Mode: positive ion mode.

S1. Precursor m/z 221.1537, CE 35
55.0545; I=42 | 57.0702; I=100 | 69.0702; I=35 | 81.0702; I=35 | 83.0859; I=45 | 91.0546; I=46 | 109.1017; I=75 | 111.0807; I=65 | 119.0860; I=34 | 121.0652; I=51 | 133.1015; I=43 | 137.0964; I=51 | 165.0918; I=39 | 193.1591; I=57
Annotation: Composition C14H21O2+; not identified further. Estimated probability 1.00. RT = 7.9 min.
Peak formulas, by exact mass: 193.1591 C13H21O+ (loss of CO); 165.0918 C10H13O2+ (loss of C4H8); 137.0964 C9H13O+ (loss of C5H8O); 133.1015 C10H13+ (loss of C4H8O2); 121.0652 C8H9O+; 119.0860 C9H11+; 111.0807 C7H11O+; 109.1017 C8H13+; 91.0546 C7H7+; 83.0859 C6H11+; 81.0702 C6H9+; 69.0702 C5H9+; 57.0702 C4H9+; 55.0545 C4H7+

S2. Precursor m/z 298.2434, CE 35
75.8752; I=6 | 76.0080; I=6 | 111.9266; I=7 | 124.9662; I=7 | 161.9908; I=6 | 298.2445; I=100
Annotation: Unknown. RT = 7.9 min

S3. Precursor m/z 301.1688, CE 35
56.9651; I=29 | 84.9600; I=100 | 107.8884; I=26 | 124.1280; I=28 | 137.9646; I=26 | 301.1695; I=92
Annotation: Unassigned. RT = 7.9 min

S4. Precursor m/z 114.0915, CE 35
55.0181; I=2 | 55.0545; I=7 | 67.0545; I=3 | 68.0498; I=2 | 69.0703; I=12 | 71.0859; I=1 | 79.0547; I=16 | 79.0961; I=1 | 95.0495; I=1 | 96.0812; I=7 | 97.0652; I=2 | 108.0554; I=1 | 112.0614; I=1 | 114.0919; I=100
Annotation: Composition C6H12NO+; not identified further. Estimated probability 1.00. RT = 7.9 min.
Peak formulas, by exact mass: 114.0919 C6H12NO+ precursor; 97.0652 C6H9O+ (loss of NH3); 96.0812 C6H10N+ (loss of H2O); 79.0547 C6H7+ (loss of H2O + NH3); 71.0859 C5H11+ (loss of HNCO); 69.0703 C5H9+ (loss of CH3NO); 68.0498 C4H6N+ (loss of C2H6O); 67.0545 C5H7+ (loss of CH5NO); 55.0545 C4H7+ (loss of C2H5NO); 55.0181 C3H3O+ (loss of C3H9N)

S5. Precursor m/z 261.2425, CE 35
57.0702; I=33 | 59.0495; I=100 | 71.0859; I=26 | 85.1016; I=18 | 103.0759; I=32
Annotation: Likely formula C15H32O3 ([M+H]+, ion C15H33O3+). Likely class: Organooxygen compounds. Estimated probability 0.97. RT = 7.9 min.
Peak formulas, by exact mass: 103.0759 C5H11O2+; 85.1016 C6H13+; 71.0859 C5H11+; 59.0495 C3H7O+; 57.0702 C4H9+
Possible structures for C15H32O3 [M+H]+ (probability): 0.45 1-[2-(2-methoxyethoxy)ethoxy]decane, CCCCCCCCCCOCCOCCOC; 0.55 something else

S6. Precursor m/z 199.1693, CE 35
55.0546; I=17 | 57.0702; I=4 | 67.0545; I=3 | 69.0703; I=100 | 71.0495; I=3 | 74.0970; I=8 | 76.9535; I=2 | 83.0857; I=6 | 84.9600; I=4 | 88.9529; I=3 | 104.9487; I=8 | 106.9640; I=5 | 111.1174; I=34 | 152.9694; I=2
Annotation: Composition C12H23O2+; not identified further. Estimated probability 1.00. RT = 7.9 min.
Peak formulas, by exact mass: 111.1174 C8H15+ (loss of C4H8O2); 83.0857 C6H11+; 69.0703 C5H9+; 55.0546 C4H7+

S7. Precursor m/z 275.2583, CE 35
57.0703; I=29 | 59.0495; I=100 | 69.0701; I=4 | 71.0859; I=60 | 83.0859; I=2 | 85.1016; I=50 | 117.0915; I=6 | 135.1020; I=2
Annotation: Likely formula C16H34O3 ([M+H]+, ion C16H35O3+). Estimated probability 0.99. RT = 8.0 min.
Peak formulas, by exact mass: 117.0915 C6H13O2+; 85.1016 C6H13+; 71.0859 C5H11+; 69.0701 C5H9+; 59.0495 C3H7O+; 57.0703 C4H9+
Possible structures for C16H34O3 [M+H]+ (probability): 0.11 1-(1-decoxypropan-2-yloxy)propan-2-ol, CCCCCCCCCCOCC(C)OCC(C)O; 0.08 CC(C)CCCC(C)CCOCC(C)OCC(C)O (in silico); 0.81 something else

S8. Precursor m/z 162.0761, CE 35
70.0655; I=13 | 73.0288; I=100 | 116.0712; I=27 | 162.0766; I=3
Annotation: Composition C6H12NO4+; not identified further. Estimated probability 0.99. RT = 8.0 min.
Peak formulas, by exact mass: 162.0766 C6H12NO4+ precursor; 116.0712 C5H10NO2+ (loss of CH2O2); 73.0288 C3H5O2+ (loss of C3H7NO2); 70.0655 C4H8N+ (loss of C2H4O4)

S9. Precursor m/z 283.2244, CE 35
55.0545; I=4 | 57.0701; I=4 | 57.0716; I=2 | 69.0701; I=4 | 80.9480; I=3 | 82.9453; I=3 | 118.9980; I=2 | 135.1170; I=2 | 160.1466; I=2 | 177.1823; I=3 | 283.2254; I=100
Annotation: Likely formula C15H32O3 ([M+Na]+, ion C15H32NaO3+). Likely class: Organooxygen compounds. Another ion of the same compound would help confirm this. Estimated probability 0.90. RT = 8.0 min.
Peak formulas, by exact mass: 283.2254 C15H32NaO3+ precursor; 135.1170 C10H15+; 69.0701 C5H9+; 57.0701 C4H9+; 55.0545 C4H7+

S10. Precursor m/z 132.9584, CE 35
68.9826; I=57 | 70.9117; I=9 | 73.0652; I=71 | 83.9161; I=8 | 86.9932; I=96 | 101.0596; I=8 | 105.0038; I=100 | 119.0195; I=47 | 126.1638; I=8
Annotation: Not annotated. RT = 8.0 min

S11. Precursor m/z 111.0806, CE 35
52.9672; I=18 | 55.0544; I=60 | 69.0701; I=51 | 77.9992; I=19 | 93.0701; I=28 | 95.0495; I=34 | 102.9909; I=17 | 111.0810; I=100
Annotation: Composition C7H11O+; not identified further. May be an in-source fragment. Estimated probability 1.00. RT = 8.0 min.
Peak formulas, by exact mass: 111.0810 C7H11O+ precursor; 95.0495 C6H7O+ (loss of CH4); 93.0701 C7H9+ (loss of H2O); 69.0701 C5H9+ (loss of C2H2O); 55.0544 C4H7+ (loss of C3H4O)

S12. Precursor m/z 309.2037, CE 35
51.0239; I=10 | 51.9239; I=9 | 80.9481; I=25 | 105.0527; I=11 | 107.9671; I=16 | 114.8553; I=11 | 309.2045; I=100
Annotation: Not annotated. RT = 8.0 min

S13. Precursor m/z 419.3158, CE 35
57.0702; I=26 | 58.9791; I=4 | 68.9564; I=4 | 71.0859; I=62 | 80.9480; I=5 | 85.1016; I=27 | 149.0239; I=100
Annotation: Level 4: C26H42O4 | [M+H]+. RT = 8.0 min.
Peak formulas, by exact mass: 149.0239 C8H5O3+; 85.1016 C6H13+; 71.0859 C5H11+; 57.0702 C4H9+

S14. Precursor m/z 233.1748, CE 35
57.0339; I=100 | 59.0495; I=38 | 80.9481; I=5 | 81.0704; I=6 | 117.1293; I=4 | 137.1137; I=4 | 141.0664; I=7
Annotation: Composition C12H25O4+; not identified further. Estimated probability 0.98. RT = 8.0 min.
Peak formulas, by exact mass: 81.0704 C6H9+; 59.0495 C3H7O+; 57.0339 C3H5O+
Possible structures (probability): 0.05 C=CCOCC(C)OCC(C)OCC(C)O as [M+H]+; 0.05 Tetrapropylene glycol, CC(O)COC(C)COC(C)COC(C)CO as [M+H-H2O]+; 0.90 something else

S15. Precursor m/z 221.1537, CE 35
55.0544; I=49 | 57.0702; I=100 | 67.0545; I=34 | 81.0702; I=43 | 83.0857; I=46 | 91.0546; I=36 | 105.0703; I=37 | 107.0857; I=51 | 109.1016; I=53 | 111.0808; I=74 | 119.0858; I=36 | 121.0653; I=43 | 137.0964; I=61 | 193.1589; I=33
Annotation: Composition C14H21O2+; not identified further. Estimated probability 1.00. RT = 8.0 min.
Peak formulas, by exact mass: 193.1589 C13H21O+ (loss of CO); 137.0964 C9H13O+ (loss of C5H8O); 121.0653 C8H9O+; 119.0858 C9H11+; 111.0808 C7H11O+; 109.1016 C8H13+; 107.0857 C8H11+; 105.0703 C8H9+; 91.0546 C7H7+; 83.0857 C6H11+; 81.0702 C6H9+; 67.0545 C5H7+; 57.0702 C4H9+; 55.0544 C4H7+

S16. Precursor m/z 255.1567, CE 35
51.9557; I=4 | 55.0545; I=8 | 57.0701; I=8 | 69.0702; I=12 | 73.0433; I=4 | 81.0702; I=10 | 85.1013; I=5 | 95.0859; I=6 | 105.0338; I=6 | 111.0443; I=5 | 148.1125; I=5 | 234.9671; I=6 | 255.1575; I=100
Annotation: Composition C12H24NaO4+; not identified further. Another ion of the same compound would help confirm this. Estimated probability 0.96. RT = 8.0 min.
Peak formulas, by exact mass: 255.1575 C12H24NaO4+ precursor; 111.0443 C6H7O2+; 95.0859 C7H11+; 85.1013 C6H13+; 81.0702 C6H9+; 69.0702 C5H9+; 57.0701 C4H9+; 55.0545 C4H7+

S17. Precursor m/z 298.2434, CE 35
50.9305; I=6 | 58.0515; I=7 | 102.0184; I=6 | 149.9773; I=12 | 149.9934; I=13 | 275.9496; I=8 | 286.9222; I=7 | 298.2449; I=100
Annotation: Unknown. RT = 8.0 min

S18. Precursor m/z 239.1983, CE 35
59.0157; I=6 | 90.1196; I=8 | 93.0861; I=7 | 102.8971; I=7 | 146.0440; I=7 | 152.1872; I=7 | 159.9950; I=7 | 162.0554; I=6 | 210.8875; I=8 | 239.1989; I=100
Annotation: Unknown. RT = 8.0 min

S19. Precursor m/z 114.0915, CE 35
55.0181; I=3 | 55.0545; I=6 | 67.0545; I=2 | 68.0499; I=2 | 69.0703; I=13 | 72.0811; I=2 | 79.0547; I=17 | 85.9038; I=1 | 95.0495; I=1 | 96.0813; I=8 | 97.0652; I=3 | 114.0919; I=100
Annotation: Composition C6H12NO+; not identified further. Estimated probability 1.00. RT = 8.0 min.
Peak formulas, by exact mass: 114.0919 C6H12NO+ precursor; 97.0652 C6H9O+ (loss of NH3); 96.0813 C6H10N+ (loss of H2O); 79.0547 C6H7+ (loss of H2O + NH3); 72.0811 C4H10N+ (loss of C2H2O); 69.0703 C5H9+ (loss of CH3NO); 68.0499 C4H6N+ (loss of C2H6O); 67.0545 C5H7+ (loss of CH5NO); 55.0545 C4H7+ (loss of C2H5NO); 55.0181 C3H3O+ (loss of C3H9N)

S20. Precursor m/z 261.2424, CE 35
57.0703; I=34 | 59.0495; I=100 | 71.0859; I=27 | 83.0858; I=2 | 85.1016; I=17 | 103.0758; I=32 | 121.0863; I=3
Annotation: Likely formula C15H32O3 ([M+H]+, ion C15H33O3+). Likely class: Organooxygen compounds. Estimated probability 0.97. RT = 8.0 min.
Peak formulas, by exact mass: 103.0758 C5H11O2+; 85.1016 C6H13+; 71.0859 C5H11+; 59.0495 C3H7O+; 57.0703 C4H9+
Possible structures for C15H32O3 [M+H]+ (probability): 0.45 1-[2-(2-methoxyethoxy)ethoxy]decane, CCCCCCCCCCOCCOCCOC; 0.55 something else

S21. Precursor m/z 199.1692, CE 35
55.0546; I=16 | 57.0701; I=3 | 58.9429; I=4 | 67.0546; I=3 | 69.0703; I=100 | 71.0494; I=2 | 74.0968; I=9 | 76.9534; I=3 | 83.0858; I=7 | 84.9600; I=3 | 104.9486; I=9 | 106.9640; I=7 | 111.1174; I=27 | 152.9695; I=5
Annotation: Composition C12H23O2+; not identified further. Estimated probability 1.00. RT = 8.0 min.
Peak formulas, by exact mass: 111.1174 C8H15+ (loss of C4H8O2); 83.0858 C6H11+; 69.0703 C5H9+; 55.0546 C4H7+

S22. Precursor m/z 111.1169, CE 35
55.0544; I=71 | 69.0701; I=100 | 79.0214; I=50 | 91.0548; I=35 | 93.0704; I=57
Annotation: Composition C8H15+; not identified further. Estimated probability 1.00. RT = 8.0 min.
Peak formulas, by exact mass: 69.0701 C5H9+ (loss of C3H6); 55.0544 C4H7+ (loss of C4H8)

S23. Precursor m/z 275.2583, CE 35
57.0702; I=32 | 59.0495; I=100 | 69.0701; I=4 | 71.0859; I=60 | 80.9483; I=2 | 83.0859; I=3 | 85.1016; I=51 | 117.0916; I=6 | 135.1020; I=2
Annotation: Likely formula C16H34O3 ([M+H]+, ion C16H35O3+). Estimated probability 0.99. RT = 8.1 min.
Peak formulas, by exact mass: 117.0916 C6H13O2+; 85.1016 C6H13+; 71.0859 C5H11+; 59.0495 C3H7O+; 57.0702 C4H9+
Possible structures for C16H34O3 [M+H]+ (probability): 0.11 1-(1-decoxypropan-2-yloxy)propan-2-ol, CCCCCCCCCCOCC(C)OCC(C)O; 0.08 CC(C)CCCC(C)CCOCC(C)OCC(C)O (in silico); 0.81 something else

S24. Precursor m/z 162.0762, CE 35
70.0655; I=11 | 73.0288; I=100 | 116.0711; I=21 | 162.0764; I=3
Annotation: Composition C6H12NO4+; not identified further. Estimated probability 0.99. RT = 8.1 min.
Peak formulas, by exact mass: 162.0764 C6H12NO4+ precursor; 116.0711 C5H10NO2+ (loss of CH2O2); 73.0288 C3H5O2+ (loss of C3H7NO2); 70.0655 C4H8N+ (loss of C2H4O4)

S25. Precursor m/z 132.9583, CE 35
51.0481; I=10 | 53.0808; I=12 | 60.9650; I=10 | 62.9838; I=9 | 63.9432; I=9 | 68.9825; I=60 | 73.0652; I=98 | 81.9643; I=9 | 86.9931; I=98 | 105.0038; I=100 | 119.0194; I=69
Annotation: No annotation. RT = 8.1 min

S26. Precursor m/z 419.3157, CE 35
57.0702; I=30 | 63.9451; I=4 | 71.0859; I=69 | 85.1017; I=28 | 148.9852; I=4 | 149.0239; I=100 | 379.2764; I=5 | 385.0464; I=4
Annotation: C26H43O4+ fits the precursor and fragments; [M+H]+ of C26H42O4. Structure not assigned. RT = 8.1 min.
Peak formulas, by exact mass: 149.0239 C8H5O3+; 85.1017 C6H13+; 71.0859 C5H11+; 57.0702 C4H9+

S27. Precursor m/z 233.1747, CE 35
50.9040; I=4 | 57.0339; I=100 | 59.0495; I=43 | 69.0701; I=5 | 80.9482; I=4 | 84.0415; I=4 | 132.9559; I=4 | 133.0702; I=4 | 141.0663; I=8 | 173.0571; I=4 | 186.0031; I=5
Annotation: Composition C12H25O4+; not identified further. Estimated probability 0.98. RT = 8.1 min.
Peak formulas, by exact mass: 69.0701 C5H9+; 59.0495 C3H7O+; 57.0339 C3H5O+
Possible structures (probability): 0.05 C=CCOCC(C)OCC(C)OCC(C)O as [M+H]+; 0.05 Tetrapropylene glycol, CC(O)COC(C)COC(C)COC(C)CO as [M+H-H2O]+; 0.90 something else

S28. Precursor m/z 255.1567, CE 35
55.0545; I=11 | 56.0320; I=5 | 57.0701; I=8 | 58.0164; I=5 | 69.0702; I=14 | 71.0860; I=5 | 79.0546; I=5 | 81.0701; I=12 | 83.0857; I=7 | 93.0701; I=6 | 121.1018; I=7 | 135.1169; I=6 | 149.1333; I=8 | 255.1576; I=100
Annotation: Composition C12H24NaO4+; not identified further. Another ion of the same compound would help confirm this. Estimated probability 0.96. RT = 8.1 min.
Peak formulas, by exact mass: 255.1576 C12H24NaO4+ precursor; 149.1333 C11H17+; 135.1169 C10H15+; 121.1018 C9H13+; 93.0701 C7H9+; 83.0857 C6H11+; 81.0701 C6H9+; 79.0546 C6H7+; 71.0860 C5H11+; 69.0702 C5H9+; 57.0701 C4H9+; 55.0545 C4H7+

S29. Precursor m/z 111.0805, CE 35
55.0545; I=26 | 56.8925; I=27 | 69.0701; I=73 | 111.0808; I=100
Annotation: Composition C7H11O+; not identified further. Estimated probability 0.97. RT = 8.1 min.
Peak formulas, by exact mass: 111.0808 C7H11O+ precursor; 69.0701 C5H9+ (loss of C2H2O); 55.0545 C4H7+ (loss of C3H4O)
Possible structures for C7H10O [M+H]+ (probability): 0.07 hepta-1,2-dien-1-one, CCCCC=C=C=O; 0.04 5-ethynoxypent-1-ene, C#COCCCC=C; 0.04 1-ethynoxy-1,2-dimethylcyclopropane, C#COC1(C)CC1C; 0.03 2-ethenylidenepentanal, C=C=C(C=O)CCC; 0.82 something else

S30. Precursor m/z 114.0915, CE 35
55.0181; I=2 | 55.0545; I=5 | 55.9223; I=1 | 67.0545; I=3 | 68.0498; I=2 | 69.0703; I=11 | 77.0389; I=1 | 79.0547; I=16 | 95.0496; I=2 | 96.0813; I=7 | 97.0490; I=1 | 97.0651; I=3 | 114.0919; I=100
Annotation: Composition C6H12NO+; not identified further. Estimated probability 1.00. RT = 8.1 min.
Peak formulas, by exact mass: 114.0919 C6H12NO+ precursor; 97.0651 C6H9O+ (loss of NH3); 96.0813 C6H10N+ (loss of H2O); 79.0547 C6H7+ (loss of H2O + NH3); 69.0703 C5H9+ (loss of CH3NO); 68.0498 C4H6N+ (loss of C2H6O); 67.0545 C5H7+ (loss of CH5NO); 55.0545 C4H7+ (loss of C2H5NO); 55.0181 C3H3O+ (loss of C3H9N)

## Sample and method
Organism or sample type: Vibrio cholerae
Acquired on: Thermo Fusion Orbitrap
Sample: strain: N16961 background; material: bacterial cells; method: rp pos; sample source: Bacterial origin; factor: mutanat
Project: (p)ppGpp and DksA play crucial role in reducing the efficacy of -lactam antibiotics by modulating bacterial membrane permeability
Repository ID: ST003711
